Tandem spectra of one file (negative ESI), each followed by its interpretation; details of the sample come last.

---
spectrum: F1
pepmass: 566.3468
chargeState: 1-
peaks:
  - [52.9213, 32]
  - [88.8823, 24]
  - [158.1604, 28]
  - [281.2485, 999, "C18H33O2-"]
  - [436.4237, 33]
  - [506.3241, 61]
  - [549.2219, 31]
-> Lipid: LPC 18:1 (C26H52NO7P, [M+HCOO]-). RT = 195 s

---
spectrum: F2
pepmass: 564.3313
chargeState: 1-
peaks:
  - [60.9892, 130]
  - [164.9794, 44]
  - [279.2328, 999]
  - [299.7031, 56]
  - [302.1854, 80]
  - [504.3122, 130, "C25H47NO7P-"]
  - [552.5551, 52]
-> [M+HCOO]- of LPC 18:2, C26H50NO7P (rule-based lipid annotation). RT = 170 s

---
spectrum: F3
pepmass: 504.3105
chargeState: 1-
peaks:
  - [78.9578, 42]
  - [224.0689, 49]
  - [242.0798, 23]
  - [279.2329, 999, "C18H31O2-"]
  - [504.3069, 24, "precursor"]
-> Likely formula C25H48NO7P ([M-H]-, ion C25H47NO7P-). Likely class: Glycerophospholipids. Estimated probability 0.99. RT = 160 s.
Candidates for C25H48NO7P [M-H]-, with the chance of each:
- CCCCCC=CCC=CCCCCCCCC(=O)OCC(O)COP(=O)(O)OCCN(C)C (in silico): 0.13
- CCCCCC=CCC=CCCCCCCCC(=O)OC(CO)COP(=O)(O)OCCN(C)C: 0.13
- not listed: 0.74

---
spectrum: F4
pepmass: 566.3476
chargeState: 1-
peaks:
  - [78.9580, 75]
  - [194.7745, 26]
  - [224.0697, 70, "C7H15NO5P-"]
  - [281.2489, 999, "C18H33O2-"]
  - [285.3347, 27]
  - [383.6705, 30]
  - [506.3227, 130]
-> Likely formula C26H52NO7P ([M+HCOO]-, ion C27H53NO9P-). Likely class: Glycerophospholipids. Estimated probability 0.98. RT = 206 s

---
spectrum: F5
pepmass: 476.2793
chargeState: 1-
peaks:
  - [78.9581, 67]
  - [140.0112, 57]
  - [196.0384, 113, "C5H11NO5P-"]
  - [279.2332, 999, "C18H31O2-"]
  - [302.2345, 77, "C16H32NO4-"]
-> lysophosphatidylethanolamine; LPE 18:2; C23H44NO7P; [M-H]-. RT = 173 s

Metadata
Species: Mus musculus
MS platform: Thermo Q Exactive HF-X Orbitrap
Preparation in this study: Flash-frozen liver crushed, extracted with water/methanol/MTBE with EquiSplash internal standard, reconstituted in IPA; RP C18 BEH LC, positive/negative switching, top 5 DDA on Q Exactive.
This injection: strain: C57BL/6J; genotype: wild type; material: liver; extract: water/methanol/MTBE liquid-liquid partition; method: reversed phase C18 lipidomics, positive/negative switching
Data set: p53 K316P mutation results in increased liver triglyceride levels and increased rates of de novo lipogenesis.
